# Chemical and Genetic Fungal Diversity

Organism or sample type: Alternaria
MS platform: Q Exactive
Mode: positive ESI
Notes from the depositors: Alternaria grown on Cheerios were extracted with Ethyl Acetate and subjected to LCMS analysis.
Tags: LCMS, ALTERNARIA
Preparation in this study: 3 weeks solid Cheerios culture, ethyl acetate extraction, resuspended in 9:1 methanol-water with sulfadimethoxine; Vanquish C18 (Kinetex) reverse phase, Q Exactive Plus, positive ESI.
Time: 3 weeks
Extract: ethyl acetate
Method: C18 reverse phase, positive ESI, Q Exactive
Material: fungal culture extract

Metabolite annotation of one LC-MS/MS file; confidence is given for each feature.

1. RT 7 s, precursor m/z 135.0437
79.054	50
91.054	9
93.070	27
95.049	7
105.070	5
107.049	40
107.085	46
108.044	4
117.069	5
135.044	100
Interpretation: Ion formula C8H7O2+; adduct and structure open.
Assigned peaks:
- 79.054 C6H7+ (C2O2 lost)
- 91.054 C7H7+ (CO2 lost)
- 107.049 C7H7O+ (CO lost)
- 135.044 C8H7O2+ precursor

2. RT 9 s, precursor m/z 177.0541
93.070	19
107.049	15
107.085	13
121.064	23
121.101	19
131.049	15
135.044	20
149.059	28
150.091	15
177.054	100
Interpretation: Ion formula C10H9O3+; adduct and structure open.
Assigned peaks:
- 93.070 C7H9+ (C3O3 lost)
- 107.049 C7H7O+ (C3H2O2 lost)
- 121.064 C8H9O+ (C2O2 lost)
- 131.049 C9H7O+ (CH2O2 lost)
- 135.044 C8H7O2+ (C2H2O lost)
- 149.059 C9H9O2+ (CO lost)
- 177.054 C10H9O3+ precursor

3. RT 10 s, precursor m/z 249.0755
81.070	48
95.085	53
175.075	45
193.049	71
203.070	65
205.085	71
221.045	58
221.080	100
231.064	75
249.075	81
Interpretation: Ion formula C13H13O5+; adduct and structure open.
Assigned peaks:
- 81.070 C6H9+ (C7H4O5 lost)
- 175.075 C11H11O2+ (C2H2O3 lost)
- 193.049 C10H9O4+ (C3H4O lost)
- 203.070 C12H11O3+ (CH2O2 lost)
- 205.085 C12H13O3+ (CO2 lost)
- 221.045 C11H9O5+ (C2H4 lost)
- 221.080 C12H13O4+ (CO lost)
- 231.064 C13H11O4+ (H2O lost)
- 249.075 C13H13O5+ precursor

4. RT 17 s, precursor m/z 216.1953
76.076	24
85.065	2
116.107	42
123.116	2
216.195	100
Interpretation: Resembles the [M+H]+ spectrum of 4-Hydroxy-1-(2-hydroxyethyl)-2,2,6,6-tetramethylpiperidine (CC1(C)CC(O)CC(C)(C)N1CCO, m/z 202.1802); the precursor differs by +CH2. 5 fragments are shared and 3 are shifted. Likely C12H25NO2, observed as [M+H]+. The scaffold is a hypothesis.
Assigned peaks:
- 76.076 C3H10NO+ (C9H16O lost)
- 85.065 C5H9O+ (C7H17NO lost)
- 116.107 C6H14NO+ (C6H12O lost)
- 123.116 C9H15+ (C3H11NO2 lost)
- 216.195 C12H26NO2+ precursor

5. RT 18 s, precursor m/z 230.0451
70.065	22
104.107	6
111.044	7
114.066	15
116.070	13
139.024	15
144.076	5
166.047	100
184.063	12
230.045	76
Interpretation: Likely formula C7H13NO4S ([M+Na]+, ion C7H13NNaO4S+). Class: Carboxylic acids and derivatives.
Chance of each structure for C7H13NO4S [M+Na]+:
- N-Acetylmethionine sulfoxide, CC(=O)NC(CCS(C)=O)C(=O)O: 0.29
- something else: 0.71
Assigned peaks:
- 70.065 C4H8N+ (C3H5NaO4S lost)
- 111.044 C6H7O2+ (CH6NNaO2S lost)
- 116.070 C5H10NO2+ (C2H3NaO2S lost)
- 166.047 C6H9NNaO3+ (CH4OS lost)
- 230.045 C7H13NNaO4S+ precursor

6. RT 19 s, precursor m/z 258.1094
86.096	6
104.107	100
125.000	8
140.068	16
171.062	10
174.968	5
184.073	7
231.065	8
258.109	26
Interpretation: Ion formula C8H21NO6P+; adduct and structure open. Class: Glycerophospholipids.
Assigned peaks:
- 86.096 C5H12N+ (C3H9O6P lost)
- 104.107 C5H14NO+ (C3H7O5P lost)
- 125.000 C2H6O4P+ (C6H15NO2 lost)
- 184.073 C5H15NO4P+ (C3H6O2 lost)
- 258.109 C8H21NO6P+ precursor

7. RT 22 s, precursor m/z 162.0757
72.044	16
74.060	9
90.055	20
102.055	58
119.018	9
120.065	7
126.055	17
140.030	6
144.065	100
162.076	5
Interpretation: Likely formula C6H11NO4 ([M+H]+, ion C6H12NO4+).
Assigned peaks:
- 72.044 C3H6NO+ (C3H6O3 lost)
- 74.060 C3H8NO+ (C3H4O3 lost)
- 90.055 C3H8NO2+ (C3H4O2 lost)
- 102.055 C4H8NO2+ (C2H4O2 lost)
- 120.065 C4H10NO3+ (C2H2O lost)
- 126.055 C6H8NO2+ (2 H2O lost)
- 144.065 C6H10NO3+ (H2O lost)
- 162.076 C6H12NO4+ precursor

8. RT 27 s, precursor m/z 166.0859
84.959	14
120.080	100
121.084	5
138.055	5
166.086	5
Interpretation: Ion formula C9H12NO2+; adduct and structure open.
Assigned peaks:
- 120.080 C8H10N+ (CH2O2 lost)
- 138.055 C7H8NO2+ (C2H4 lost)
- 166.086 C9H12NO2+ precursor

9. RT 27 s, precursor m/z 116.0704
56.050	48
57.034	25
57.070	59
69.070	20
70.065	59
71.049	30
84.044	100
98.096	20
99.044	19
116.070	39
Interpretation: Ion formula C5H10NO2+; adduct and structure open.
Assigned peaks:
- 56.050 C3H6N+ (C2H4O2 lost)
- 57.034 C3H5O+ (C2H5NO lost)
- 57.070 C4H9+ (CHNO2 lost)
- 70.065 C4H8N+ (CH2O2 lost)
- 71.049 C4H7O+ (CH3NO lost)
- 84.044 C4H6NO+ (CH4O lost)
- 99.044 C5H7O2+ (NH3 lost)
- 116.070 C5H10NO2+ precursor

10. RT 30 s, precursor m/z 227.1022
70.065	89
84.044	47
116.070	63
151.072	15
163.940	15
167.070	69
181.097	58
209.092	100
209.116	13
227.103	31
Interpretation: Likely formula C10H14N2O4 ([M+H]+, ion C10H15N2O4+).
Chance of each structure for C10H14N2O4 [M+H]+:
- PyroGlu-Pro, O=C1CCC(C(=O)N2CCCC2C(=O)O)N1: 0.10
- Cyclo(Pro-Glu), O=C(O)CCC1NC(=O)C2CCCN2C1=O: 0.04
- something else: 0.86
Assigned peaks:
- 70.065 C4H8N+ (C6H7NO4 lost)
- 84.044 C4H6NO+ (C6H9NO3 lost)
- 116.070 C5H10NO2+ (C5H5NO2 lost)
- 167.070 C9H11O3+ (CH4N2O lost)
- 181.097 C9H13N2O2+ (CH2O2 lost)
- 209.092 C10H13N2O3+ (H2O lost)
- 227.103 C10H15N2O4+ precursor

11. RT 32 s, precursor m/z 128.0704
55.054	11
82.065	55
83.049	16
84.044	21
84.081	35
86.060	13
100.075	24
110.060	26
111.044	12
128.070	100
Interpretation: Ion formula C6H10NO2+; adduct and structure open.
Assigned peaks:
- 55.054 C4H7+ (C2H3NO2 lost)
- 82.065 C5H8N+ (CH2O2 lost)
- 83.049 C5H7O+ (CH3NO lost)
- 84.044 C4H6NO+ (C2H4O lost)
- 84.081 C5H10N+ (CO2 lost)
- 86.060 C4H8NO+ (C2H2O lost)
- 100.075 C5H10NO+ (CO lost)
- 110.060 C6H8NO+ (H2O lost)
- 111.044 C6H7O2+ (NH3 lost)
- 128.070 C6H10NO2+ precursor

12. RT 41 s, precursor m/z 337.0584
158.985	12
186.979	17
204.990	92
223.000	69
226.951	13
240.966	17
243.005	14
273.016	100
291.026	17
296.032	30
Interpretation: Not annotated.

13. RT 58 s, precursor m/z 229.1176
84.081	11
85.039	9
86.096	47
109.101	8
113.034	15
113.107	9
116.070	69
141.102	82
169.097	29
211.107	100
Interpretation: Likely formula C10H16N2O4 ([M+H]+, ion C10H17N2O4+).
Chance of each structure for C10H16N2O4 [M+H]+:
- CC(C)CC1NC(=O)C(CC(=O)O)NC1=O: 0.23
- something else: 0.77
Assigned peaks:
- 84.081 C5H10N+ (C5H7NO4 lost)
- 85.039 C3H5N2O+ (C7H12O3 lost)
- 86.096 C5H12N+ (C5H5NO4 lost)
- 109.101 C8H13+ (C2H4N2O4 lost)
- 113.034 C4H5N2O2+ (C6H12O2 lost)
- 113.107 C6H13N2+ (C4H4O4 lost)
- 116.070 C5H10NO2+ (C5H7NO2 lost)
- 141.102 C7H13N2O+ (C3H4O3 lost)
- 169.097 C8H13N2O2+ (C2H4O2 lost)
- 211.107 C10H15N2O3+ (H2O lost)

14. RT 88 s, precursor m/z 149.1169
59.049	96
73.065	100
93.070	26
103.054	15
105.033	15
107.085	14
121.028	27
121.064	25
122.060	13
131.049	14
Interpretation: Likely formula C7H16O3 ([M+H]+, ion C7H17O3+).
Assigned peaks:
- 59.049 C3H7O+ (C4H10O2 lost)
- 73.065 C4H9O+ (C3H8O2 lost)

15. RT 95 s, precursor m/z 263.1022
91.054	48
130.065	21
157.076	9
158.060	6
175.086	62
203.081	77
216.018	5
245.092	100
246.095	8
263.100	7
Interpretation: Likely formula C13H14N2O4 ([M+H]+, ion C13H15N2O4+). Class: Carboxylic acids and derivatives.
Chance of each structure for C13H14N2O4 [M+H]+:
- O=C(O)CC1NC(=O)C(Cc2ccccc2)NC1=O: 0.46
- something else: 0.54
Assigned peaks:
- 91.054 C7H7+ (C6H8N2O4 lost)
- 130.065 C9H8N+ (C4H7NO4 lost)
- 157.076 C10H9N2+ (C3H6O4 lost)
- 158.060 C10H8NO+ (C3H7NO3 lost)
- 175.086 C10H11N2O+ (C3H4O3 lost)
- 203.081 C11H11N2O2+ (C2H4O2 lost)
- 245.092 C13H13N2O3+ (H2O lost)
- 263.100 C13H15N2O4+ precursor

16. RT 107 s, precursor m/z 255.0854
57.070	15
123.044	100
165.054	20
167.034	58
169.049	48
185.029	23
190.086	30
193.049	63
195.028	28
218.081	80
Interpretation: Likely formula C12H14O6 ([M+H]+, ion C12H15O6+).
Chance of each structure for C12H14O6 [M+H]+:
- CC(O)CC(=O)c1c(O)cc(O)cc1CC(=O)O (in silico): 0.11
- something else: 0.89
Assigned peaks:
- 57.070 C4H9+ (C8H6O6 lost)
- 123.044 C7H7O2+ (C5H8O4 lost)
- 165.054 C9H9O3+ (C3H6O3 lost)
- 167.034 C8H7O4+ (C4H8O2 lost)
- 169.049 C8H9O4+ (C4H6O2 lost)
- 193.049 C10H9O4+ (C2H6O2 lost)
- 195.028 C9H7O5+ (C3H8O lost)

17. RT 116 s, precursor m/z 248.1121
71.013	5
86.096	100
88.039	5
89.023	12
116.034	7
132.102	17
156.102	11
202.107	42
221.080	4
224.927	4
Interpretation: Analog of 2-(3-carboxypropanoylamino)-3-methylpentanoic acid (CCC(C)C(NC(=O)CCC(=O)O)C(=O)O); mass difference +15.9949, +O. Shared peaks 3, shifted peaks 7. So [M+H]+ of C10H17NO6. The formula is firmer than the structure.
Assigned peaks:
- 71.013 C3H3O2+ (C7H15NO4 lost)
- 86.096 C5H12N+ (C5H6O6 lost)
- 88.039 C3H6NO2+ (C7H12O4 lost)
- 89.023 C3H5O3+ (C7H13NO3 lost)
- 116.034 C4H6NO3+ (C6H12O3 lost)
- 132.102 C6H14NO2+ (C4H4O4 lost)
- 202.107 C9H16NO4+ (CH2O2 lost)

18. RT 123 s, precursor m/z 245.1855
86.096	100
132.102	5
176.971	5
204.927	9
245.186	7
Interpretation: Likely formula C12H24N2O3 ([M+H]+, ion C12H25N2O3+). Class: Carboxylic acids and derivatives.
Chance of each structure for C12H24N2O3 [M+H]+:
- Isoleucylisoleucine, CCC(C)C(N)C(=O)NC(C(=O)O)C(C)CC: 0.06
- Leucylleucine, CC(C)CC(N)C(=O)NC(CC(C)C)C(=O)O: 0.05
- H-Leu-Ile-OH, CCC(C)C(NC(=O)C(N)CC(C)C)C(=O)O: 0.05
- H-Ile-Leu-OH, CCC(C)C(N)C(=O)NC(CC(C)C)C(=O)O: 0.04
- something else: 0.80
Assigned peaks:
- 86.096 C5H12N+ (C7H13NO3 lost)
- 132.102 C6H14NO2+ (C6H11NO lost)
- 245.186 C12H25N2O3+ precursor

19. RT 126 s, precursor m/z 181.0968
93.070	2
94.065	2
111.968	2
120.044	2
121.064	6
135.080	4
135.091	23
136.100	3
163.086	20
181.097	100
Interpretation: Ion formula C9H13N2O2+; adduct and structure open.
Assigned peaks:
- 93.070 C7H9+ (C2H4N2O2 lost)
- 94.065 C6H8N+ (C3H5NO2 lost)
- 120.044 C7H6NO+ (C2H7NO lost)
- 121.064 C8H9O+ (CH4N2O lost)
- 135.091 C8H11N2+ (CH2O2 lost)
- 136.100 C8H12N2+•
- 163.086 C9H11N2O+ (H2O lost)
- 181.097 C9H13N2O2+ precursor

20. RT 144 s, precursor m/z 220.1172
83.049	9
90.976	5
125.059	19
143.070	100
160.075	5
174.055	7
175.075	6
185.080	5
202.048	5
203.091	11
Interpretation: Likely formula C9H14O5 ([M+NH4]+, ion C9H18NO5+).
Assigned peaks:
- 83.049 C5H7O+ (C4H11NO4 lost)
- 125.059 C7H9O2+ (C2H9NO3 lost)
- 143.070 C7H11O3+ (C2H7NO2 lost)
- 185.080 C9H13O4+ (H2O + NH3 lost)
- 203.091 C9H15O5+ (NH3 lost)

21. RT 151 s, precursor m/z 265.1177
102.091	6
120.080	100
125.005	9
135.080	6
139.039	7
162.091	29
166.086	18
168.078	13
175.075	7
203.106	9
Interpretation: Likely formula C13H16N2O4 ([M+H]+, ion C13H17N2O4+). Class: Carboxylic acids and derivatives.
Chance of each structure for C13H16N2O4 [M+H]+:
- 2-[[(2S)-2-acetamido-3-phenylpropanoyl]amino]acetic acid, CC(=O)NC(Cc1ccccc1)C(=O)NCC(=O)O: 0.20
- 2-[(2-acetamidoacetyl)amino]-3-phenylpropanoic acid, CC(=O)NCC(=O)NC(Cc1ccccc1)C(=O)O: 0.06
- something else: 0.74
Assigned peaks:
- 102.091 C5H12NO+ (C8H5NO3 lost)
- 120.080 C8H10N+ (C5H7NO4 lost)
- 135.080 C9H11O+ (C4H6N2O3 lost)
- 139.039 C7H7O3+ (C6H10N2O lost)
- 162.091 C10H12NO+ (C3H5NO3 lost)
- 166.086 C9H12NO2+ (C4H5NO2 lost)
- 168.078 C9H12O3+•
- 175.075 C11H11O2+ (C2H6N2O2 lost)

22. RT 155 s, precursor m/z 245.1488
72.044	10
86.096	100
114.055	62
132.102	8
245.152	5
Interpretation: Likely formula C11H20N2O4 ([M+H]+, ion C11H21N2O4+). Class: Carboxylic acids and derivatives.
Chance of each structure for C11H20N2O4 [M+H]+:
- CC(C)CC(NC(=O)CCCC(N)=O)C(=O)O (in silico): 0.11
- CCC(C)C(NC(=O)CCCC(N)=O)C(=O)O (in silico): 0.07
- something else: 0.82
Assigned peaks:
- 72.044 C3H6NO+ (C8H15NO3 lost)
- 86.096 C5H12N+ (C6H9NO4 lost)
- 114.055 C5H8NO2+ (C6H13NO2 lost)
- 132.102 C6H14NO2+ (C5H7NO2 lost)

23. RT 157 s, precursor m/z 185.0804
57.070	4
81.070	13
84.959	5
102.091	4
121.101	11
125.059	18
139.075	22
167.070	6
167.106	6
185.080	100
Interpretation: Likely formula C9H12O4 ([M+H]+, ion C9H13O4+).
Assigned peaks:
- 57.070 C4H9+ (C5H4O4 lost)
- 81.070 C6H9+ (C3H4O4 lost)
- 125.059 C7H9O2+ (C2H4O2 lost)
- 139.075 C8H11O2+ (CH2O2 lost)
- 167.070 C9H11O3+ (H2O lost)
- 185.080 C9H13O4+ precursor

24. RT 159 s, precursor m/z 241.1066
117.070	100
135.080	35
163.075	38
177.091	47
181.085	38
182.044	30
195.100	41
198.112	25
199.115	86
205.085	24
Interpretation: Likely formula C12H16O5 ([M+H]+, ion C12H17O5+).
Chance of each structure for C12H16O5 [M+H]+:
- 2-carboxyethyl-5-furanpentanoic acid, O=C(O)CCCCc1ccc(CCC(=O)O)o1: 0.18
- 3-methyl-5-carboxypropyl-2-furanpropanoic acid, Cc1cc(CCCC(=O)O)oc1CCC(=O)O: 0.04
- something else: 0.78
Assigned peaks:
- 117.070 C9H9+ (C3H8O5 lost)
- 135.080 C9H11O+ (C3H6O4 lost)
- 163.075 C10H11O2+ (C2H6O3 lost)
- 177.091 C11H13O2+ (CH2O2 + H2O lost)
- 181.085 C10H13O3+ (C2H4O2 lost)
- 205.085 C12H13O3+ (2 H2O lost)

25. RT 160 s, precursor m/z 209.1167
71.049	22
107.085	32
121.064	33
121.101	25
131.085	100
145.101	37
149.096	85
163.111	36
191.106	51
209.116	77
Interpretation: Ion formula C12H17O3+; adduct and structure open.
Assigned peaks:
- 71.049 C4H7O+ (C8H10O2 lost)
- 107.085 C8H11+ (C4H6O3 lost)
- 121.064 C8H9O+ (C4H8O2 lost)
- 121.101 C9H13+ (C3H4O3 lost)
- 131.085 C10H11+ (C2H6O3 lost)
- 145.101 C11H13+ (CH2O2 + H2O lost)
- 149.096 C10H13O+ (C2H4O2 lost)
- 163.111 C11H15O+ (CH2O2 lost)
- 191.106 C12H15O2+ (H2O lost)
- 209.116 C12H17O3+ precursor

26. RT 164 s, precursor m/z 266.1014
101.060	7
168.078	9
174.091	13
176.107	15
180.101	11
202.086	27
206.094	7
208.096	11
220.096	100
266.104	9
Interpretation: Likely formula C13H15NO5 ([M+H]+, ion C13H16NO5+).
Assigned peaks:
- 101.060 C5H9O2+ (C8H7NO3 lost)
- 174.091 C11H12NO+ (C2H4O4 lost)
- 176.107 C11H14NO+ (C2H2O4 lost)
- 180.101 C10H14NO2+ (C3H2O3 lost)
- 202.086 C12H12NO2+ (CH2O2 + H2O lost)
- 208.096 C11H14NO3+ (C2H2O2 lost)
- 220.096 C12H14NO3+ (CH2O2 lost)
- 266.104 C13H16NO5+ precursor

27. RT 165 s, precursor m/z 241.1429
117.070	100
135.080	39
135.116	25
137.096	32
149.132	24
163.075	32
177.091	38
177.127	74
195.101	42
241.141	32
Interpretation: Likely formula C13H20O4 ([M+H]+, ion C13H21O4+).
Assigned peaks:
- 117.070 C9H9+ (C4H12O4 lost)
- 135.080 C9H11O+ (C4H10O3 lost)
- 135.116 C10H15+ (C3H6O4 lost)
- 137.096 C9H13O+ (C4H8O3 lost)
- 149.132 C11H17+ (C2H4O4 lost)
- 163.075 C10H11O2+ (C3H10O2 lost)
- 177.091 C11H13O2+ (C2H8O2 lost)
- 177.127 C12H17O+ (CH2O2 + H2O lost)
- 195.101 C11H15O3+ (C2H6O lost)
- 241.141 C13H21O4+ precursor

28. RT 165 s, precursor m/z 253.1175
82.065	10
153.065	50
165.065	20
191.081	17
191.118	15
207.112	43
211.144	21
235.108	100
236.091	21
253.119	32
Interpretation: Ion formula C12H17N2O4+; adduct and structure open.
Assigned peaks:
- 82.065 C5H8N+ (C7H9NO4 lost)
- 153.065 C7H9N2O2+ (C5H8O2 lost)
- 165.065 C8H9N2O2+ (C4H8O2 lost)
- 191.081 C10H11N2O2+ (C2H6O2 lost)
- 191.118 C11H15N2O+ (CH2O3 lost)
- 207.112 C11H15N2O2+ (CH2O2 lost)
- 235.108 C12H15N2O3+ (H2O lost)
- 236.091 C12H14NO4+ (NH3 lost)
- 253.119 C12H17N2O4+ precursor

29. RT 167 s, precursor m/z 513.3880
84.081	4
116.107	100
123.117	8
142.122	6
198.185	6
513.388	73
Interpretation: Ion formula C28H53N2O6+; adduct and structure open.
Assigned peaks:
- 84.081 C5H10N+
- 116.107 C6H14NO+
- 123.117 C9H15+
- 142.122 C8H16NO+
- 198.185 C12H24NO+
- 513.388 C28H53N2O6+ precursor

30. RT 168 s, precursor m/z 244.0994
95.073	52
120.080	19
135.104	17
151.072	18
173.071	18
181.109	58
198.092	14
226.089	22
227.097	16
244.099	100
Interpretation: Formula only (level 4): C11H17NO3S, [M+H]+.
Assigned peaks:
- 120.080 C8H10N+ (C3H8O3S lost)
- 135.104 C9H13N+•
- 181.109 C10H15NO2+•
- 226.089 C11H16NO2S+ (H2O lost)
- 227.097 C11H17NO2S+•
- 244.099 C11H18NO3S+ precursor

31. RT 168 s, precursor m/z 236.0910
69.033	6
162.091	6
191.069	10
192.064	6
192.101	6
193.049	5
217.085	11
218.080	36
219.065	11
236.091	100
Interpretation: Ion formula C12H14NO4+; adduct and structure open.
Assigned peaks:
- 69.033 C4H5O+ (C8H9NO3 lost)
- 162.091 C10H12NO+ (C2H2O3 lost)
- 191.069 C11H11O3+ (CH3NO lost)
- 192.064 C10H10NO3+ (C2H4O lost)
- 192.101 C11H14NO2+ (CO2 lost)
- 193.049 C10H9O4+ (C2H5N lost)
- 218.080 C12H12NO3+ (H2O lost)
- 219.065 C12H11O4+ (NH3 lost)
- 236.091 C12H14NO4+ precursor

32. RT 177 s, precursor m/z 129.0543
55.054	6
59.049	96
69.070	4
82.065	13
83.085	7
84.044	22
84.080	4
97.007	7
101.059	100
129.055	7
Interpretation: Ion formula C6H9O3+; adduct and structure open.
Assigned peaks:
- 55.054 C4H7+ (C2H2O3 lost)
- 59.049 C3H7O+ (C3H2O2 lost)
- 101.059 C5H9O2+ (CO lost)
- 129.055 C6H9O3+ precursor

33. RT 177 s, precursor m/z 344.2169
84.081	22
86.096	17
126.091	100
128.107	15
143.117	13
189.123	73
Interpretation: Likely formula C16H29N3O5 ([M+H]+, ion C16H30N3O5+). Class: Carboxylic acids and derivatives.
Chance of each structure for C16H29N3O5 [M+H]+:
- CC(=O)NCCCCC(NC(=O)C(CC(C)C)NC(C)=O)C(=O)O (in silico): 0.15
- CCC(C)C(NC(C)=O)C(=O)NC(CCCCNC(C)=O)C(=O)O (in silico): 0.04
- something else: 0.81
Assigned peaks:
- 84.081 C5H10N+
- 86.096 C5H12N+
- 126.091 C7H12NO+
- 128.107 C7H14NO+
- 143.117 C7H15N2O+
- 189.123 C8H17N2O3+ (C8H13NO2 lost)

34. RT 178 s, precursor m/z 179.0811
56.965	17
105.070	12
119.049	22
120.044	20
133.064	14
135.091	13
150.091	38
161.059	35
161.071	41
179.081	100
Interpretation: Ion formula C9H11N2O2+; adduct and structure open.
Assigned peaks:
- 105.070 C8H9+ (CH2N2O2 lost)
- 119.049 C8H7O+ (CH4N2O lost)
- 120.044 C7H6NO+ (C2H5NO lost)
- 135.091 C8H11N2+ (CO2 lost)
- 161.071 C9H9N2O+ (H2O lost)
- 179.081 C9H11N2O2+ precursor

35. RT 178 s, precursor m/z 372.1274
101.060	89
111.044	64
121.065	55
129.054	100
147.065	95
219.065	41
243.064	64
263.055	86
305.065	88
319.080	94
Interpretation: Ion formula C16H22NO9+; adduct and structure open.
Assigned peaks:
- 101.060 C5H9O2+
- 111.044 C6H7O2+
- 121.065 C8H9O+
- 129.054 C6H9O3+
- 147.065 C6H11O4+
- 219.065 C12H11O4+ (C4H11NO5 lost)
- 243.064 C14H11O4+ (C2H11NO5 lost)
- 263.055 C13H11O6+ (C3H11NO3 lost)
- 305.065 C15H13O7+ (CH9NO2 lost)
- 319.080 C16H15O7+ (2 H2O + NH3 lost)

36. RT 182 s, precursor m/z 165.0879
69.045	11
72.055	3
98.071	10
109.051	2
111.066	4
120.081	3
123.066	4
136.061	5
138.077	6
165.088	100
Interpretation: Ion formula C6H9N6+; adduct and structure open. May be an in-source fragment.
Assigned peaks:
- 69.045 C3H5N2+ (C3H4N4 lost)
- 98.071 C4H8N3+ (C2HN3 lost)
- 109.051 C4H5N4+ (C2H4N2 lost)
- 111.066 C4H7N4+ (C2H2N2 lost)
- 123.066 C5H7N4+ (CH2N2 lost)
- 136.061 C5H6N5+ (CH3N lost)
- 138.077 C5H8N5+ (HCN lost)
- 165.088 C6H9N6+ precursor

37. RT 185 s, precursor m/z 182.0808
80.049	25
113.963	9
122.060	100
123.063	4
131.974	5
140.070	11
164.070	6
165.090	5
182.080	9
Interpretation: Likely formula C9H11NO3 ([M+H]+, ion C9H12NO3+).
Assigned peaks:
- 80.049 C5H6N+ (C4H6O3 lost)
- 122.060 C7H8NO+ (C2H4O2 lost)
- 140.070 C7H10NO2+ (C2H2O lost)
- 164.070 C9H10NO2+ (H2O lost)
- 182.080 C9H12NO3+ precursor

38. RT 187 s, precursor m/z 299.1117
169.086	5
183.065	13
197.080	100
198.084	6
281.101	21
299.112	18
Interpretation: Ion formula C14H19O7+; adduct and structure open.
Assigned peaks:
- 169.086 C9H13O3+ (C5H6O4 lost)
- 183.065 C9H11O4+ (C5H8O3 lost)
- 197.080 C10H13O4+ (C4H6O3 lost)
- 281.101 C14H17O6+ (H2O lost)
- 299.112 C14H19O7+ precursor
